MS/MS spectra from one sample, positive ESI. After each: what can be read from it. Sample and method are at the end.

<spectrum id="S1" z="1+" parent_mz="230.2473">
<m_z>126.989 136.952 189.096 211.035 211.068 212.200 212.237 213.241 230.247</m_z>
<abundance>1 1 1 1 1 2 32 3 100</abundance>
<assignment>"" "" "" "" "" "" "C14H30N+ (H2O lost)" "" "precursor"</assignment>
</spectrum>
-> The ion is C14H32NO+. Confidence 0.97. Eluted at 294 s.
Chance of each structure for C14H31NO [M+H]+: 12-(dimethylamino)dodecan-2-ol, CC(O)CCCCCCCCCCN(C)C, p=0.11; 12-(dimethylamino)dodecan-6-ol, CCCCCC(O)CCCCCCN(C)C, p=0.04; something else, p=0.85

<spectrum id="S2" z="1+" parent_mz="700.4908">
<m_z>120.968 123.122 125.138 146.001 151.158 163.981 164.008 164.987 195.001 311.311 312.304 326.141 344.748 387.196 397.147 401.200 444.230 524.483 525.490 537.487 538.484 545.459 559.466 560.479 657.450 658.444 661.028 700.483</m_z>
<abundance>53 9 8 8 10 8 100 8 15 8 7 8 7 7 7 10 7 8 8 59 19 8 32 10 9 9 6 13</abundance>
<assignment>"C2H2O4P+" "" "" "C4H5NO3P+" "" "" "C2H8NNaO4P+" "" "" "" "" "" "" "" "" "" "" "" "C33H65O4+ (C3H7NNaO4P lost)" "" "" "" "" "C32H67NO4P+ (C4H5NaO4 lost)" "C34H67NaO8P+ (C2H5N lost)" "C33H66NNaO8P+ (C3H6 lost)" "" "precursor"</assignment>
</spectrum>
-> Likely formula C36H72NO8P ([M+Na]+, ion C36H72NNaO8P+). Class: Glycerophospholipids. Confidence 0.92. Eluted at 512 s.

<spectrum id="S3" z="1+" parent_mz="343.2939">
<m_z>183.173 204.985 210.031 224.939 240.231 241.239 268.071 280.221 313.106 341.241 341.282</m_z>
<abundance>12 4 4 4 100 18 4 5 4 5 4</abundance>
<assignment>"" "" "" "" "C15H30NO+ (C4H9NO2 lost)" "" "" "" "" "" ""</assignment>
</spectrum>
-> The ion is C19H39N2O3+. Class: Carboxylic acids and derivatives. Confidence 1.00. Eluted at 290 s.

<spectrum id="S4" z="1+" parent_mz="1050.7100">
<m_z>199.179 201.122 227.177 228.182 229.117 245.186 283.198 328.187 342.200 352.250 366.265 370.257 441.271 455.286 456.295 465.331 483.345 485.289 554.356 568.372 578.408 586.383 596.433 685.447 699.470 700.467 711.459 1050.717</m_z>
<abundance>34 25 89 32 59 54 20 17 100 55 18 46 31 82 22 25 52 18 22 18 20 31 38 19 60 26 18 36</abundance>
<assignment>"" "" "C12H23N2O2+" "" "" "C12H25N2O3+" "C10H27N4O5+" "" "" "" "" "" "" "" "" "" "" "" "" "" "" "" "" "" "" "" "" "precursor"</assignment>
</spectrum>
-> Likely formula C54H95N7O13 ([M+H]+, ion C54H96N7O13+). Confidence 0.94. Eluted at 479 s.

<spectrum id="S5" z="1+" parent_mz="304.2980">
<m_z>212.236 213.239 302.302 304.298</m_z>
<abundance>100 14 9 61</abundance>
<assignment>"C14H30N+ (C7H8 lost)" "" "" "precursor"</assignment>
</spectrum>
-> The ion is C21H38N+. Class: Benzene and substituted derivatives. Confidence 0.95. Eluted at 355 s.

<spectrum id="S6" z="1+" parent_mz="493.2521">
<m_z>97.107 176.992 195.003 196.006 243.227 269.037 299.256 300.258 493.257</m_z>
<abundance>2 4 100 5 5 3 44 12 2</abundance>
<assignment>"" "C3H7NaO5P+" "C3H9NaO6P+" "" "" "" "" "" "precursor"</assignment>
</spectrum>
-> Lipid LPG 15:0 (C21H43O9P, [M+Na]+); chains and positions are not fixed. Confidence 0.92. Eluted at 335 s.

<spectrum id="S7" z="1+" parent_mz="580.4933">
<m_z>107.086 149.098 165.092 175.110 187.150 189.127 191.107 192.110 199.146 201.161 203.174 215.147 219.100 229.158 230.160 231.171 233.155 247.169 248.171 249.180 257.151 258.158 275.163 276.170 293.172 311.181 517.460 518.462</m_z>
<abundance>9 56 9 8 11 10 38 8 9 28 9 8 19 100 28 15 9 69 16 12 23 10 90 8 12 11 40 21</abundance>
<assignment>"C8H11+" "C10H13O+" "C10H13O2+" "" "C14H19+" "C13H17O+" "C12H15O2+" "" "" "" "" "" "" "C16H21O+" "" "" "C15H21O2+" "C16H23O2+" "" "" "" "" "C17H23O3+" "" "" "" "C34H61O3+ (CH5NO2 lost)" "C33H60NO3+ (C2H6O2 lost)"</assignment>
</spectrum>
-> The ion is C35H66NO5+. Confidence 0.98. Eluted at 586 s.

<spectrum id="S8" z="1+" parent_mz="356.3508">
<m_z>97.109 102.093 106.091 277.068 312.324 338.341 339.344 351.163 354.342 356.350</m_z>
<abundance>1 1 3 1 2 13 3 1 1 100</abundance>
<assignment>"" "C5H12NO+" "" "" "C20H42NO+ (C2H4O lost)" "C22H44NO+ (H2O lost)" "" "" "" "precursor"</assignment>
</spectrum>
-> The ion is C22H46NO2+. Confidence 0.91. Eluted at 373 s.
Chance of each structure for C22H45NO2 [M+H]+: N-butyl-12-hydroxyoctadecanamide, CCCCCCC(O)CCCCCCCCCCC(=O)NCCCC, p=0.11; n-oleyldiethanolamine, CCCCCCCCC=CCCCCCCCCN(CCO)CCO, p=0.05; 6-(hexadecylamino)hexanoic acid, CCCCCCCCCCCCCCCCNCCCCCC(=O)O, p=0.03; something else, p=0.81

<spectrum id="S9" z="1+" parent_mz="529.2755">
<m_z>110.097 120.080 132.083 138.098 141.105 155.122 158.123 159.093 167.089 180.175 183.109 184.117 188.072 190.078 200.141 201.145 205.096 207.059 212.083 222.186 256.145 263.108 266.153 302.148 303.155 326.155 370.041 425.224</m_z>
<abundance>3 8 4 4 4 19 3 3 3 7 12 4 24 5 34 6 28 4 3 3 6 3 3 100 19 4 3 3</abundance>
<assignment>"" "C8H10N+" "" "" "" "" "" "" "" "C12H22N+" "C4H15N4O4+" "" "C11H10NO2+" "" "C9H18N3O2+" "" "" "" "" "" "C15H18N3O+" "" "" "" "" "" "" ""</assignment>
</spectrum>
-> Likely formula C26H36N6O6 ([M+H]+, ion C26H37N6O6+). Confidence 0.96. Eluted at 205 s.
Chance of each structure for C26H36N6O6 [M+H]+: CCC(C)C(NC(=O)C(N)CC(N)=O)C(=O)N1CCCC1C(=O)NC(Cc1c[nH]c2ccccc12)C(=O)O (in silico), p=0.14; CC(C)CC(NC(=O)C(N)CC(N)=O)C(=O)N1CCCC1C(=O)NC(Cc1c[nH]c2ccccc12)C(=O)O (in silico), p=0.04; something else, p=0.82

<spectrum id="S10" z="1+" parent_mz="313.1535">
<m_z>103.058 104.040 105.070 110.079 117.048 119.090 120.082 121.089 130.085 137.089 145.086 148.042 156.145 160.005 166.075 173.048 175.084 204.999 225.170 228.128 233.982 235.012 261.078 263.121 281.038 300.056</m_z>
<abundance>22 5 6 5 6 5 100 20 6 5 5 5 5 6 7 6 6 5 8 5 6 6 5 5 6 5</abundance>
<assignment>"" "" "C8H9+" "" "" "" "C8H10N+ (C10H11NO3 lost)" "" "C6H12NO2+ (C12H9NO lost)" "" "C7H13O3+ (C11H8N2 lost)" "" "" "" "" "" "" "" "" "" "" "" "" "C17H15N2O+ (CH6O2 lost)" "" ""</assignment>
</spectrum>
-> Likely formula C18H20N2O3 ([M+H]+, ion C18H21N2O3+). Class: Carboxylic acids and derivatives. Confidence 0.98. Eluted at 184 s.
Chance of each structure for C18H20N2O3 [M+H]+: Phe-Phe, NC(Cc1ccccc1)C(=O)NC(Cc1ccccc1)C(=O)O, p=0.34; Cc1ccc(NC(=O)NC(Cc2ccccc2)C(=O)O)cc1C, p=0.03; something else, p=0.63

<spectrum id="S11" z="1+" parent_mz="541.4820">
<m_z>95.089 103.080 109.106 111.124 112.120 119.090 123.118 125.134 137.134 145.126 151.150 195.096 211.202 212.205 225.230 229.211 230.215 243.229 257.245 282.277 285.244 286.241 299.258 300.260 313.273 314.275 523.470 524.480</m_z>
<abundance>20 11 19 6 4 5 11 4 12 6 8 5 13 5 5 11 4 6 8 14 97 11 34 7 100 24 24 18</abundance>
<assignment>"" "" "" "" "" "" "C9H15+" "C9H17+" "C10H17+" "" "" "" "" "" "" "" "" "" "" "" "C17H33O3+" "" "C18H35O3+" "" "C19H37O3+" "" "C33H63O4+ (H2O lost)" ""</assignment>
</spectrum>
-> Likely formula C33H64O5 ([M+H]+, ion C33H65O5+). Class: Glycerolipids. Confidence 0.97. Eluted at 536 s.

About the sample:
Source: Bacillus subtilis
Acquired on: maXis
Genotype: morphotype S
Strain: EA-CB0015
Data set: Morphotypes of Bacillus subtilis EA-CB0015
Keywords: Bacillus subtilis, Morphotype B. subtilis
Repository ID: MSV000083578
